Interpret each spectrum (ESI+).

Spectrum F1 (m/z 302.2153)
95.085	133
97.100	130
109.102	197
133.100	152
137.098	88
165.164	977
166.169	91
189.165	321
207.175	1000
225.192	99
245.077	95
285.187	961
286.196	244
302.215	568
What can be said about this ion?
Assigned ions: 207.175 C14H23O+, 165.164 C12H21+. Ion formula C16H32NO2S+; adduct and structure open. Elutes at 5.6 min.

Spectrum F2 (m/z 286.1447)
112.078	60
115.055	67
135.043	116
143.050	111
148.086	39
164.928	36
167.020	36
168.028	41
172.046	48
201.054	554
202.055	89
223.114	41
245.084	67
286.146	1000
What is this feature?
Fragments: 201.054 C12H9O3+, 143.050 C10H7O+, 115.055 C9H7+. Ion formula C17H20NO3+; adduct and structure open. Class: Benzodioxoles. Elutes at 5.8 min.

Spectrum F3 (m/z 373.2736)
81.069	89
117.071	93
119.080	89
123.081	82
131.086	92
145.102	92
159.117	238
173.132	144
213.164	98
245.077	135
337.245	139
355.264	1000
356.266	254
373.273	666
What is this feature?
Assigned ions: 355.264 C24H35O2+, 213.164 C16H21+, 173.132 C13H17+, 159.117 C12H15+, 131.086 C10H11+, 117.071 C9H9+. Ion formula C24H37O3+; adduct and structure open. Class: Steroids and steroid derivatives. Elutes at 5.4 min.

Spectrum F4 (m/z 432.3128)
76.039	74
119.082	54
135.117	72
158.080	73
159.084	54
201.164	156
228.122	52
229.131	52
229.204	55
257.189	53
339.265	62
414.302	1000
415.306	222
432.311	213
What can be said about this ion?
Ion formula C26H42NO4+; adduct and structure open. Elutes at 5.6 min.

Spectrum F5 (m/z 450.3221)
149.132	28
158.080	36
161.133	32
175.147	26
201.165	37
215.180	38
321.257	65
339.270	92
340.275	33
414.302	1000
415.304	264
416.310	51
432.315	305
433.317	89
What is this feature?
Putatively Glycoursodeoxycholic acid (C26H43NO5, [M+H]+): CC(CCC(=O)NCC(=O)O)C1CCC2C3C(O)CC4CC(O)CCC4(C)C3CCC12C Could also be Glycohyodeoxycholic acid (CC(CCC(=O)NCC(=O)O)C1CCC2C3CC(O)C4CC(O)CCC4(C)C3CCC12C). Compound class: Steroids and steroid derivatives. Elutes at 5.6 min.

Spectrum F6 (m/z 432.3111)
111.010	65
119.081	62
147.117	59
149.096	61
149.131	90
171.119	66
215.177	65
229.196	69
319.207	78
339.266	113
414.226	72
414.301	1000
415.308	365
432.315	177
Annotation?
Assigned ions: 414.301 C26H40NO3+, 319.207 C23H27O+, 229.196 C17H25+, 149.096 C10H13O+. Ion formula C26H42NO4+; adduct and structure open. Elutes at 5.7 min.

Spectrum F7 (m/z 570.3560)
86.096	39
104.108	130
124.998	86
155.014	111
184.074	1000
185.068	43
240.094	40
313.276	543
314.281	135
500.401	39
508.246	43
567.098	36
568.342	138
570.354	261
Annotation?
Fragments: 184.074 C5H15NO4P+, 104.108 C5H14NO+. lysophosphatidylcholine; LPC 22:5; C30H52NO7P; [M+H]+. Elutes at 7.2 min.

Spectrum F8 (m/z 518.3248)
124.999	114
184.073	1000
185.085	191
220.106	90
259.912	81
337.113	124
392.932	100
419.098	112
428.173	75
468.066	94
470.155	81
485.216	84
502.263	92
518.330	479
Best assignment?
Lipid: LPC 18:3 (C26H48NO7P, [M+H]+). Elutes at 6.5 min.

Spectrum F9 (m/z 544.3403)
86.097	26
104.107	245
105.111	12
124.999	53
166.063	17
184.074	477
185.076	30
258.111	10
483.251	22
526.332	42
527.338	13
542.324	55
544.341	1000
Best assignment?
Fragment formulas: 526.332 C28H49NO6P+, 184.074 C5H15NO4P+, 124.999 C2H6O4P+, 104.107 C5H14NO+. Level 3: LPC 20:4 | C28H50NO7P | [M+H]+. Elutes at 7.1 min.

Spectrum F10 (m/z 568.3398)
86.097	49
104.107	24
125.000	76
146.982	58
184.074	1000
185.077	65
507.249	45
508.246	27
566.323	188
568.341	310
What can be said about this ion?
Fragments: 184.074 C5H15NO4P+, 125.000 C2H6O4P+, 86.097 C5H12N+. Ion formula C30H51NO7P+; adduct and structure open. Class: Glycerophospholipids. Elutes at 6.9 min.

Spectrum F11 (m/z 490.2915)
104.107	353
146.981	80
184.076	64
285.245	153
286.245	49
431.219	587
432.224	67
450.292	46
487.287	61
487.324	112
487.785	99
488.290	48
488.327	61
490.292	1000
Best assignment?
Fragments: 431.219 C19H37NaO7P+, 184.076 C12H10NO+, 104.107 C5H14NO+. [M+Na]+ of LPC 14:0, C22H46NO7P. Elutes at 6.4 min.

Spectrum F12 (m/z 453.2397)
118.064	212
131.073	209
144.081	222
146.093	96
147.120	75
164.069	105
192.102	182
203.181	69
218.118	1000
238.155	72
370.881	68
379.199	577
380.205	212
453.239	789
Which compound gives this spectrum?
Peaks explained: 218.118 C13H16NO2+, 192.102 C11H14NO2+, 144.081 C10H10N+. Likely formula C26H32N2O5 ([M+H]+, ion C26H33N2O5+). Class: Carboxylic acids and derivatives. Elutes at 5.4 min.
Chance of each structure for C26H32N2O5 [M+H]+: CCOC(=O)CN1C(=O)C(NC(CCc2ccccc2)C(=O)OCC)CCc2ccccc21 (0.44); CCOC(=O)C(CCc1ccccc1)NC1CCC(c2ccccc2)CN(CC(=O)O)C1=O (0.05); CCOC(=O)C(CCc1ccccc1)NC1CCCCc2ccccc2N(CC(=O)O)C1=O (0.04); something else (0.47)

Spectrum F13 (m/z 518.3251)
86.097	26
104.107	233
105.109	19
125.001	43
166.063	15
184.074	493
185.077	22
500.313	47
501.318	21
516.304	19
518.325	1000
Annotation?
Main product ions: 500.313 C26H47NO6P+, 184.074 C5H15NO4P+, 104.107 C5H14NO+. Level 3: LPC 18:3 | C26H48NO7P | [M+H]+. Double-bond position and branching are not determined. Elutes at 6.6 min.

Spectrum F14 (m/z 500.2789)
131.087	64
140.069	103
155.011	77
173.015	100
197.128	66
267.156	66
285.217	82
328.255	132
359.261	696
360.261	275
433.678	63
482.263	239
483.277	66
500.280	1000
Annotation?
Level 3: LPE 20:5 | C25H42NO7P | [M+H]+. Elutes at 6.6 min.

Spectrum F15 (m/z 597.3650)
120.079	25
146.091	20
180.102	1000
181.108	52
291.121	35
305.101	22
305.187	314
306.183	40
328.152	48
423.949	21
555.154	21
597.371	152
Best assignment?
Likely formula C33H48N4O6 ([M+H]+, ion C33H49N4O6+). Class: Tetrapyrroles and derivatives. Elutes at 5.7 min.
Chance of each structure for C33H48N4O6 [M+H]+: Stercobilinogen, CCC1C(=O)NC(Cc2[nH]c(Cc3[nH]c(CC4NC(=O)C(C)C4CC)c(C)c3CCC(=O)O)c(CCC(=O)O)c2C)C1C (0.60); something else (0.40)

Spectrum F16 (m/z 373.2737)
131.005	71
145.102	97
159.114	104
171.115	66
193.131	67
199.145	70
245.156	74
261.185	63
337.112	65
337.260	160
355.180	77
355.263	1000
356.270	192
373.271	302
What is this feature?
Main product ions: 355.263 C24H35O2+, 145.102 C11H13+. Ion formula C24H37O3+; adduct and structure open. Class: Steroids and steroid derivatives. Elutes at 5.4 min.

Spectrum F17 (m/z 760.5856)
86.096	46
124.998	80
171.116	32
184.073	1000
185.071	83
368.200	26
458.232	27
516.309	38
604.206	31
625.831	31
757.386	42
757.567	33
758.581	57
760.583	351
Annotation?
Fragments are those of a phosphatidylcholine. Mass fits PC 34:1, C42H82NO8P, as [M+H]+. Elutes at 6.8 min.

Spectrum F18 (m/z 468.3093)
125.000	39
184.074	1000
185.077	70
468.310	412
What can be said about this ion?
Ion formula C22H47NO7P+; adduct and structure open. Class: Glycerophospholipids. Elutes at 6.3 min.

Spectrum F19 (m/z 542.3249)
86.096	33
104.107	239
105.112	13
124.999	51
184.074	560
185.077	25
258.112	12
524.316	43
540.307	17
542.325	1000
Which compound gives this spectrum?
Peaks explained: 184.074 C5H15NO4P+, 104.107 C5H14NO+. [M+H]+ of LPC 20:5, C28H48NO7P (rule-based lipid annotation). Elutes at 6.7 min.

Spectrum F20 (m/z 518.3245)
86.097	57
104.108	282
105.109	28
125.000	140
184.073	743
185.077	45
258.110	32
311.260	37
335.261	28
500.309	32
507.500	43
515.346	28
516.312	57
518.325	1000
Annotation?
Assigned ions: 184.073 C5H15NO4P+, 125.000 C2H6O4P+, 104.108 C5H14NO+. [M+H]+ of LPC 18:3, C26H48NO7P (rule-based lipid annotation). Double-bond position and branching are not determined. Elutes at 6.6 min.

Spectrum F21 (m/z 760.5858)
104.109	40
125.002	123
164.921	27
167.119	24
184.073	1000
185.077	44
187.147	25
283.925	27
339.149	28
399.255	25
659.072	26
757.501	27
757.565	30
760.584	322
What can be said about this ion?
PC 34:1, C42H82NO8P, [M+H]+; phosphatidylcholine by its class-specific fragments. Sum composition; the individual chains are not resolved. Elutes at 6.8 min.

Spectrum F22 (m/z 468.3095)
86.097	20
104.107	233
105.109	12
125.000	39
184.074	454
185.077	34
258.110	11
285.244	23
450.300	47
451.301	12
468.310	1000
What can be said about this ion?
Main product ions: 184.074 C5H15NO4P+, 104.107 C5H14NO+. Level 3: LPC 14:0 | C22H46NO7P | [M+H]+. Branching and the place of the chain on the backbone are not determined. Elutes at 6.5 min.

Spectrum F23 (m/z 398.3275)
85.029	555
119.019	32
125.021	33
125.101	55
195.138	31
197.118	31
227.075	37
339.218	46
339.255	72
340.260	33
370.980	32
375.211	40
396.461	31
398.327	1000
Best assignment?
Main product ions: 339.255 C20H35O4+, 197.118 C11H17O3+, 195.138 C12H19O2+, 85.029 C4H5O2+. Ion formula C23H44NO4+; adduct and structure open. Class: Fatty Acyls. Elutes at 7.1 min.

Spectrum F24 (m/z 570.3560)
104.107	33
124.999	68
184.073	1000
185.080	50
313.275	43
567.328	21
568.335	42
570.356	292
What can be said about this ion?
Fragments: 313.275 C19H37O3+, 184.073 C5H15NO4P+. LPC 22:5, C30H52NO7P, [M+H]+; lysophosphatidylcholine by its class-specific fragments. Elutes at 7.2 min.

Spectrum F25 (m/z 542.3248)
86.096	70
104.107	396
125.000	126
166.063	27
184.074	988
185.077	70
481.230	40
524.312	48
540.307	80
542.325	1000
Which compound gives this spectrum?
Fragment formulas: 184.074 C5H15NO4P+, 125.000 C2H6O4P+, 104.107 C5H14NO+, 86.096 C5H12N+. Level 3: LPC 20:5 | C28H48NO7P | [M+H]+. Elutes at 6.6 min.

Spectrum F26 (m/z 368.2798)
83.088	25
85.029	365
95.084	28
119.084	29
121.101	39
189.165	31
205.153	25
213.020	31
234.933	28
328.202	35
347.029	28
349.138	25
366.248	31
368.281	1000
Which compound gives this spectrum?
Main product ions: 121.101 C9H13+, 85.029 C4H5O2+. Ion formula C21H38NO4+; adduct and structure open. Class: Fatty Acyls. Elutes at 5.8 min.

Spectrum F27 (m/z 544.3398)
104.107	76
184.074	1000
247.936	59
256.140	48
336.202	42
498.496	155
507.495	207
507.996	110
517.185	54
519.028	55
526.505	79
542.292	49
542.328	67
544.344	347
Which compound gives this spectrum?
Main product ions: 184.074 C5H15NO4P+, 104.107 C5H14NO+. [M+H]+ of LPC 20:4, C28H50NO7P (rule-based lipid annotation). Elutes at 6.8 min.

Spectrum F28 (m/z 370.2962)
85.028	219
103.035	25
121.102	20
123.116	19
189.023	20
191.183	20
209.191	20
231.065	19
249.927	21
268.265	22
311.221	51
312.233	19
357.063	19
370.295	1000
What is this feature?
Fragments: 311.221 C18H31O4+, 268.265 C17H34NO+, 85.028 C4H5O2+. Ion formula C21H40NO4+; adduct and structure open. Elutes at 6.3 min.

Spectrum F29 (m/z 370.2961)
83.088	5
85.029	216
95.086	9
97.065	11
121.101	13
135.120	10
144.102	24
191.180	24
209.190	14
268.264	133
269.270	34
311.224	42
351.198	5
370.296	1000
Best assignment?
Assigned ions: 268.264 C17H34NO+, 191.180 C14H23+, 85.029 C4H5O2+. Lipid: CAR 14:1 (C21H39NO4, [M+H]+). Elutes at 6.3 min.

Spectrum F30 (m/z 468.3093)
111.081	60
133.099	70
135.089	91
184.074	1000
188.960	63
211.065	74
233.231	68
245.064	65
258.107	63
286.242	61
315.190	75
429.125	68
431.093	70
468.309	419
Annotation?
Peaks explained: 184.074 C5H15NO4P+, 111.081 C7H11O+. Ion formula C22H47NO7P+; adduct and structure open. Class: Glycerophospholipids. Elutes at 6.3 min.

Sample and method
Organism or sample type: Homo sapiens
Instrument: maXis 4G
Preparation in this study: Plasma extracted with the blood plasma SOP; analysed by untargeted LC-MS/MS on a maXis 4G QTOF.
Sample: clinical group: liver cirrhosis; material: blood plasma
Data set: Nobel twin study blood plasma
